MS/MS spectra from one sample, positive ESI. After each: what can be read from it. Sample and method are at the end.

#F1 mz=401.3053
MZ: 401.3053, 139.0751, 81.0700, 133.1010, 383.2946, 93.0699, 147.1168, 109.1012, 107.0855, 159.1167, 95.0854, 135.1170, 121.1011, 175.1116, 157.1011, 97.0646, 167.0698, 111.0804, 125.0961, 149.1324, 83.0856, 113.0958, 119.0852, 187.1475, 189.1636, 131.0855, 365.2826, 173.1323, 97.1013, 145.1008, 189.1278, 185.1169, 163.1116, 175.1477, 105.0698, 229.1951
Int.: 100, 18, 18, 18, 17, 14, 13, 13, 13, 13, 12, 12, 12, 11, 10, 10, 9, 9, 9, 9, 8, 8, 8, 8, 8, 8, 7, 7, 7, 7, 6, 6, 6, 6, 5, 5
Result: Ion formula C26H41O3+; adduct and structure open. (p = 1.00). Retention time: 356 s.
Ranked candidates for C26H40O3 [M+H]+: CCC(=O)CCC(C)C1CCC2C3CCC4=CC(=O)CCC4(C)C3(O)CCC12C (7%); CCC(=O)CCC(C)C1CCC2C3C(=O)C=C4CC(O)CCC4(C)C3CCC12C (in silico) (6%); something else (87%)
Peak formulas, by exact mass: 401.3053 C26H41O3+ (precursor); 383.2946 C26H39O2+ (H2O lost); 365.2826 C26H37O+ (2 H2O lost); 229.1951 C17H25+; 189.1636 C14H21+; 189.1278 C13H17O+; 187.1475 C14H19+; 185.1169 C10H17O3+; 175.1477 C13H19+; 175.1116 C12H15O+; 173.1323 C13H17+; 167.0698 C9H11O3+; 163.1116 C11H15O+; 159.1167 C12H15+; 157.1011 C12H13+; 149.1324 C11H17+; 147.1168 C11H15+; 145.1008 C11H13+; 139.0751 C8H11O2+; 135.1170 C10H15+; 133.1010 C10H13+; 131.0855 C10H11+; 119.0852 C9H11+; 113.0958 C7H13O+; 111.0804 C7H11O+; 109.1012 C8H13+; 107.0855 C8H11+; 105.0698 C8H9+; 97.1013 C7H13+; 97.0646 C6H9O+; 95.0854 C7H11+; 93.0699 C7H9+; 83.0856 C6H11+; 81.0700 C6H9+

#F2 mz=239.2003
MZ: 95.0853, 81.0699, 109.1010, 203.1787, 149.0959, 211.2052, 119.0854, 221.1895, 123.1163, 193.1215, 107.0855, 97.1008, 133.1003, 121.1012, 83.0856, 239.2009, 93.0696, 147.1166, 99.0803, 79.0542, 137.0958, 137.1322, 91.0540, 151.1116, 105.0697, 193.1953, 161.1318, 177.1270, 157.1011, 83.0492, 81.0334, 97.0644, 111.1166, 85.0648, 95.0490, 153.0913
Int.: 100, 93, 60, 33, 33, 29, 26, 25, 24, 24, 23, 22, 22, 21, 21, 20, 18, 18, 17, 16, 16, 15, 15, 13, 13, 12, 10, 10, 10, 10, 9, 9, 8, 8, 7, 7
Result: Ion formula C15H27O2+; adduct and structure open. (p = 1.00). Retention time: 337 s.
Peak formulas, by exact mass: 239.2009 C15H27O2+ (precursor); 221.1895 C15H25O+ (H2O lost); 211.2052 C14H27O+ (CO lost); 203.1787 C15H23+ (2 H2O lost); 193.1953 C14H25+ (CH2O2 lost); 177.1270 C12H17O+ (C3H10O lost); 161.1318 C12H17+ (C3H10O2 lost); 153.0913 C9H13O2+ (C6H14 lost); 151.1116 C10H15O+ (C5H12O lost); 137.1322 C10H17+; 137.0958 C9H13O+; 123.1163 C9H15+; 119.0854 C9H11+; 111.1166 C8H15+; 109.1010 C8H13+; 107.0855 C8H11+; 105.0697 C8H9+; 99.0803 C6H11O+; 97.1008 C7H13+; 97.0644 C6H9O+; 95.0853 C7H11+; 95.0490 C6H7O+; 93.0696 C7H9+; 91.0540 C7H7+; 85.0648 C5H9O+; 83.0856 C6H11+; 83.0492 C5H7O+; 81.0699 C6H9+; 81.0334 C5H5O+; 79.0542 C6H7+

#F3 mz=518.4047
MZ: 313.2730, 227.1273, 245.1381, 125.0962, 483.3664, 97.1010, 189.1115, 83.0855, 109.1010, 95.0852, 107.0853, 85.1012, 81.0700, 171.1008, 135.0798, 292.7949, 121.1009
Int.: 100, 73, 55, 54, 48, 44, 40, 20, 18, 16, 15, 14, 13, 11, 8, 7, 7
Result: Ion formula C28H56NO7+; adduct and structure open. (p = 1.00). Retention time: 460 s.
Peak formulas, by exact mass: 483.3664 C28H51O6+ (H2O + NH3 lost); 313.2730 C19H37O3+; 245.1381 C12H21O5+; 227.1273 C12H19O4+; 189.1115 C9H17O4+; 171.1008 C9H15O3+; 109.1010 C8H13+; 107.0853 C8H11+; 97.1010 C7H13+; 95.0852 C7H11+; 85.1012 C6H13+; 83.0855 C6H11+; 81.0700 C6H9+

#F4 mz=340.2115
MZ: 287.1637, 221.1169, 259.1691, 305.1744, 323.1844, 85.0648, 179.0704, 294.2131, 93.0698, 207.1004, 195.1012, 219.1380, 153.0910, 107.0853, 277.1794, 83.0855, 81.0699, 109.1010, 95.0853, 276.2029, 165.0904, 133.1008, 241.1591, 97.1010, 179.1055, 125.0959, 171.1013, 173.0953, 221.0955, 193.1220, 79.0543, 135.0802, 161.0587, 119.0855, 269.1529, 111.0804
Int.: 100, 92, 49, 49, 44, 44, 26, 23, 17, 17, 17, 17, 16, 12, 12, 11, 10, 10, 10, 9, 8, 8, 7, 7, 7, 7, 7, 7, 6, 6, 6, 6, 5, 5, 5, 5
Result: Ion C18H30NO5+, likely [M+NH4]+ of C18H26O5; structure open. (p = 0.95). Retention time: 312 s.
Peak formulas, by exact mass: 323.1844 C18H27O5+ (NH3 lost); 305.1744 C18H25O4+ (H2O + NH3 lost); 287.1637 C18H23O3+ (2 H2O + NH3 lost); 277.1794 C17H25O3+ (CH5NO2 lost); 269.1529 C18H21O2+ (H9NO3 lost); 259.1691 C17H23O2+ (CH7NO3 lost); 241.1591 C17H21O+ (CH9NO4 lost); 221.1169 C13H17O3+; 219.1380 C14H19O2+; 207.1004 C12H15O3+; 195.1012 C11H15O3+; 193.1220 C12H17O2+; 179.1055 C11H15O2+; 179.0704 C10H11O3+; 173.0953 C12H13O+; 171.1013 C9H15O3+; 165.0904 C10H13O2+; 161.0587 C10H9O2+; 153.0910 C9H13O2+; 133.1008 C10H13+; 119.0855 C9H11+; 111.0804 C7H11O+; 109.1010 C8H13+; 107.0853 C8H11+; 97.1010 C7H13+; 95.0853 C7H11+; 93.0698 C7H9+; 85.0648 C5H9O+; 83.0855 C6H11+; 81.0699 C6H9+; 79.0543 C6H7+

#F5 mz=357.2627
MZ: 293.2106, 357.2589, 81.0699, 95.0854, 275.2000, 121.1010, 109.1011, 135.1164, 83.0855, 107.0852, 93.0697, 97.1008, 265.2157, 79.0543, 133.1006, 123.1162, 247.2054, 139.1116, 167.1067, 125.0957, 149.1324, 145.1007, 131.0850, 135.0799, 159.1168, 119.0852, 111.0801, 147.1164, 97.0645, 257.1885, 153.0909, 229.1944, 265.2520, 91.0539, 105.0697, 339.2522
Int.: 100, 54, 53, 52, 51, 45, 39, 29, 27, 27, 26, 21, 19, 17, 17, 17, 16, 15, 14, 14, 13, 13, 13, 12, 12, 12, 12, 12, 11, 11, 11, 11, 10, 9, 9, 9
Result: No annotation. Retention time: 354 s.

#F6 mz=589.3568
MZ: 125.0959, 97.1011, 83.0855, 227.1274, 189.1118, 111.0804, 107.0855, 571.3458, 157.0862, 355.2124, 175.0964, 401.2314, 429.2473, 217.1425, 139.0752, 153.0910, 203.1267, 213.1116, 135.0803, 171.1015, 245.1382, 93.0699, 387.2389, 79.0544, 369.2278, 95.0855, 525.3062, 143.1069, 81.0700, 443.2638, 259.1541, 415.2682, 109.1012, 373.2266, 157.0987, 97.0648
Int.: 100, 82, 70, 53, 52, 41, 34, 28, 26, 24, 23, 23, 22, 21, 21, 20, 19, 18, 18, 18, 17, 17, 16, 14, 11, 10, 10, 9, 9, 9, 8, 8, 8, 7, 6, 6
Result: Ion C30H53O11+, likely [M+H]+ of C30H52O11; structure open. (p = 0.94). Retention time: 344 s.
Peak formulas, by exact mass: 571.3458 C30H51O10+ (H2O lost); 525.3062 C28H45O9+ (C2H8O2 lost); 443.2638 C23H39O8+; 429.2473 C22H37O8+; 415.2682 C22H39O7+; 369.2278 C20H33O6+; 355.2124 C19H31O6+; 259.1541 C13H23O5+; 245.1382 C12H21O5+; 227.1274 C12H19O4+; 217.1425 C11H21O4+; 213.1116 C11H17O4+; 203.1267 C10H19O4+; 189.1118 C9H17O4+; 175.0964 C8H15O4+; 171.1015 C9H15O3+; 157.0862 C8H13O3+; 153.0910 C9H13O2+; 143.1069 C8H15O2+; 139.0752 C8H11O2+; 111.0804 C7H11O+; 109.1012 C8H13+; 107.0855 C8H11+; 97.1011 C7H13+; 97.0648 C6H9O+; 95.0855 C7H11+; 93.0699 C7H9+; 83.0855 C6H11+; 81.0700 C6H9+; 79.0544 C6H7+

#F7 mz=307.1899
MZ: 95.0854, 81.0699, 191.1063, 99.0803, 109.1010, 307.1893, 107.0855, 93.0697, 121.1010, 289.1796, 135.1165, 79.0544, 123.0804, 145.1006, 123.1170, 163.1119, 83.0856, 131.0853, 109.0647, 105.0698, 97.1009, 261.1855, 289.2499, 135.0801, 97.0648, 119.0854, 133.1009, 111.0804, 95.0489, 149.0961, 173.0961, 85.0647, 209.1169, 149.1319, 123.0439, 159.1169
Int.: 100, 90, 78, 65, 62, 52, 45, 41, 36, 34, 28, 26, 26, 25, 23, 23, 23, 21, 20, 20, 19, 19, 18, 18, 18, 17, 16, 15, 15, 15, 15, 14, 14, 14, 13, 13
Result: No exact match. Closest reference: FA 18:3;O2 ([M+H-H2O]+ 293.2111), shifted by +13.9793 (+O -H2). 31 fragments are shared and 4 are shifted. Ion formula C18H27O4+. The scaffold is a hypothesis. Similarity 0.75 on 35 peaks. Retention time: 333 s.
Peak formulas, by exact mass: 307.1893 C18H27O4+ (precursor); 289.1796 C18H25O3+ (H2O lost); 191.1063 C12H15O2+; 173.0961 C12H13O+; 163.1119 C11H15O+; 159.1169 C12H15+; 149.0961 C10H13O+; 145.1006 C11H13+; 135.1165 C10H15+; 133.1009 C10H13+; 131.0853 C10H11+; 123.0439 C7H7O2+; 119.0854 C9H11+; 111.0804 C7H11O+; 109.1010 C8H13+; 109.0647 C7H9O+; 107.0855 C8H11+; 105.0698 C8H9+; 99.0803 C6H11O+; 97.1009 C7H13+; 97.0648 C6H9O+; 95.0854 C7H11+; 95.0489 C6H7O+; 93.0697 C7H9+; 85.0647 C5H9O+; 83.0856 C6H11+; 81.0699 C6H9+; 79.0544 C6H7+

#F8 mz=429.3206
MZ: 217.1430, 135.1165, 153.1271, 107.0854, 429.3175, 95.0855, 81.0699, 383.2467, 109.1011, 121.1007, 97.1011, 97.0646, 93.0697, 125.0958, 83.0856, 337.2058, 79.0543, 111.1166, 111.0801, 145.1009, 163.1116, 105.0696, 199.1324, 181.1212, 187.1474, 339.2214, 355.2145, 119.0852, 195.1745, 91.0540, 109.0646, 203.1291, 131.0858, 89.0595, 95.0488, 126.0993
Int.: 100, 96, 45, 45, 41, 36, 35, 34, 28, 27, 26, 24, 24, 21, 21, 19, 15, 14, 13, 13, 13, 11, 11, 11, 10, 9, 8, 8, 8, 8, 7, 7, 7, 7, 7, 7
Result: Ion C24H45O6+, likely [M+H]+ of C24H44O6; structure open. (p = 0.93). Retention time: 393 s.
Ranked candidates for C24H44O6 [M+H]+: O=C(O)CCCCCCCCCCCCOC(=O)CCCCCCCCCC(=O)O (in silico) (10%); something else (90%)
Peak formulas, by exact mass: 429.3175 C24H45O6+ (precursor); 217.1430 C11H21O4+; 199.1324 C11H19O3+; 195.1745 C13H23O+; 187.1474 C14H19+; 181.1212 C11H17O2+; 163.1116 C11H15O+; 153.1271 C10H17O+; 145.1009 C11H13+; 135.1165 C10H15+; 131.0858 C10H11+; 119.0852 C9H11+; 111.1166 C8H15+; 111.0801 C7H11O+; 109.1011 C8H13+; 109.0646 C7H9O+; 107.0854 C8H11+; 105.0696 C8H9+; 97.1011 C7H13+; 97.0646 C6H9O+; 95.0855 C7H11+; 95.0488 C6H7O+; 93.0697 C7H9+; 91.0540 C7H7+; 83.0856 C6H11+; 81.0699 C6H9+; 79.0543 C6H7+

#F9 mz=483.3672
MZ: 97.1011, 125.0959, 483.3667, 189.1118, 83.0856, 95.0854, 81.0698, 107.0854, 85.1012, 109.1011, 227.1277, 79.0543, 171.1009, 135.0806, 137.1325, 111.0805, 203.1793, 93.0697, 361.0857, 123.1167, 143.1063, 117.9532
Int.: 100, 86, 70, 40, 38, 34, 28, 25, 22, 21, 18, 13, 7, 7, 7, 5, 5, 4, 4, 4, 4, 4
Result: Ion formula probably C28H51O6+. Another ion of the same compound would help confirm this. (p = 0.61). Retention time: 463 s.
Peak formulas, by exact mass: 483.3667 C28H51O6+ (precursor); 227.1277 C12H19O4+; 203.1793 C15H23+; 189.1118 C9H17O4+; 171.1009 C9H15O3+; 143.1063 C8H15O2+; 137.1325 C10H17+; 123.1167 C9H15+; 111.0805 C7H11O+; 109.1011 C8H13+; 107.0854 C8H11+; 97.1011 C7H13+; 95.0854 C7H11+; 93.0697 C7H9+; 85.1012 C6H13+; 83.0856 C6H11+; 81.0698 C6H9+; 79.0543 C6H7+

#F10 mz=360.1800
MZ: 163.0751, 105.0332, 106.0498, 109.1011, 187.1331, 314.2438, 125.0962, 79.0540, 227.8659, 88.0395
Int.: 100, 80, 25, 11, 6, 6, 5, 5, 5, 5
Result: Ion formula C20H26NO5+; adduct and structure open. (p = 0.92). Retention time: 365 s.
Peak formulas, by exact mass: 187.1331 C10H19O3+; 163.0751 C10H11O2+; 109.1011 C8H13+; 105.0332 C7H5O+; 79.0540 C6H7+

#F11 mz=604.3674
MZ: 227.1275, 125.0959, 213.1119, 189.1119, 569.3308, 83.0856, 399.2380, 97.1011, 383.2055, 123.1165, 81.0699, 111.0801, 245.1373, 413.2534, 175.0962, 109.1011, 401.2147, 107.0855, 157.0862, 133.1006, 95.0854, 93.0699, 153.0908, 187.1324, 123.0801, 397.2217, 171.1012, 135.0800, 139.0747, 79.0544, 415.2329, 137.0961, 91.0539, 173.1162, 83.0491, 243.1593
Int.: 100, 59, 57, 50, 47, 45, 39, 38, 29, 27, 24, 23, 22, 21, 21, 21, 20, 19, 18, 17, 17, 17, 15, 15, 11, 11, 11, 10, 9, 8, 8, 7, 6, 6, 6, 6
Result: Ion C30H54NO11+, likely [M+NH4]+ of C30H50O11; structure open. (p = 0.98). Retention time: 325 s.
Peak formulas, by exact mass: 569.3308 C30H49O10+ (H2O + NH3 lost); 415.2329 C21H35O8+; 413.2534 C22H37O7+; 401.2147 C20H33O8+; 399.2380 C21H35O7+; 397.2217 C21H33O7+; 383.2055 C20H31O7+; 245.1373 C12H21O5+; 243.1593 C13H23O4+; 227.1275 C12H19O4+; 213.1119 C11H17O4+; 189.1119 C9H17O4+; 187.1324 C10H19O3+; 175.0962 C8H15O4+; 173.1162 C9H17O3+; 171.1012 C9H15O3+; 157.0862 C8H13O3+; 153.0908 C9H13O2+; 139.0747 C8H11O2+; 137.0961 C9H13O+; 133.1006 C10H13+; 123.1165 C9H15+; 111.0801 C7H11O+; 109.1011 C8H13+; 107.0855 C8H11+; 97.1011 C7H13+; 95.0854 C7H11+; 93.0699 C7H9+; 91.0539 C7H7+; 83.0856 C6H11+; 83.0491 C5H7O+; 81.0699 C6H9+; 79.0544 C6H7+

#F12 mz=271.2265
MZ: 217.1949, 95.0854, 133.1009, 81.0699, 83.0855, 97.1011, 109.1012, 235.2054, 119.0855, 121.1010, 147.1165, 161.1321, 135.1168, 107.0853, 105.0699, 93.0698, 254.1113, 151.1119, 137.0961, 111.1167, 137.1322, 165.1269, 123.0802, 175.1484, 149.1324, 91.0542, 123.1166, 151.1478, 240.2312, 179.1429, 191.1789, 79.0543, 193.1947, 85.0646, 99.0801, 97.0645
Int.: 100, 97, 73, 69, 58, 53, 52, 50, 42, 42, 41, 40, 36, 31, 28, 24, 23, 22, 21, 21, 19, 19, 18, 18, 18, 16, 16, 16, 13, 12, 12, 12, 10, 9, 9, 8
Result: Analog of 12-Hydroxy lauric acid (O=C(O)CCCCCCCCCCCO); mass difference +54.0470, +C4H6. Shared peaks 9, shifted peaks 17. Likely C16H30O3, observed as [M+H]+. The formula is firmer than the structure. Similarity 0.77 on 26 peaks. Retention time: 330 s.
Peak formulas, by exact mass: 235.2054 C16H27O+ (2 H2O lost); 217.1949 C16H25+ (3 H2O lost); 193.1947 C14H25+ (C2H6O3 lost); 175.1484 C13H19+ (C3H12O3 lost); 151.1478 C11H19+; 149.1324 C11H17+; 147.1165 C11H15+; 137.1322 C10H17+; 137.0961 C9H13O+; 135.1168 C10H15+; 133.1009 C10H13+; 123.1166 C9H15+; 111.1167 C8H15+; 109.1012 C8H13+; 107.0853 C8H11+; 99.0801 C6H11O+; 97.1011 C7H13+; 97.0645 C6H9O+; 95.0854 C7H11+; 93.0698 C7H9+; 85.0646 C5H9O+; 83.0855 C6H11+; 81.0699 C6H9+; 79.0543 C6H7+

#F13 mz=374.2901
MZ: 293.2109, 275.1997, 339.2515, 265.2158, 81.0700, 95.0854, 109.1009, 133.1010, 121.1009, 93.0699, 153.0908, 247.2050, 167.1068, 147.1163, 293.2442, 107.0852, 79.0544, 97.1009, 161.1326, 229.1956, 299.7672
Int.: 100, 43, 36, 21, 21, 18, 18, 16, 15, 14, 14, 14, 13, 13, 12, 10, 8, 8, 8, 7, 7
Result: Ion C20H40NO5+, likely [M+NH4]+ of C20H36O5; structure open. (p = 0.90). Retention time: 353 s.
Peak formulas, by exact mass: 339.2515 C20H35O4+ (H2O + NH3 lost); 293.2109 C18H29O3+ (C2H11NO2 lost); 275.1997 C18H27O2+ (C2H13NO3 lost); 265.2158 C17H29O2+; 247.2050 C17H27O+; 229.1956 C17H25+; 167.1068 C10H15O2+; 161.1326 C12H17+; 153.0908 C9H13O2+; 147.1163 C11H15+; 133.1010 C10H13+; 109.1009 C8H13+; 107.0852 C8H11+; 97.1009 C7H13+; 95.0854 C7H11+; 93.0699 C7H9+; 81.0700 C6H9+; 79.0544 C6H7+

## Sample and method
Species named by the depositors: Homo sapiens
Mass spectrometer: Q Exactive
Study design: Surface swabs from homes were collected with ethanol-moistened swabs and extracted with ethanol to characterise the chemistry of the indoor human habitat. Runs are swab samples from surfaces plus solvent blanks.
Extract: ethanol
Setting: house
Material: surface swab
Study: Homechem LCMS data
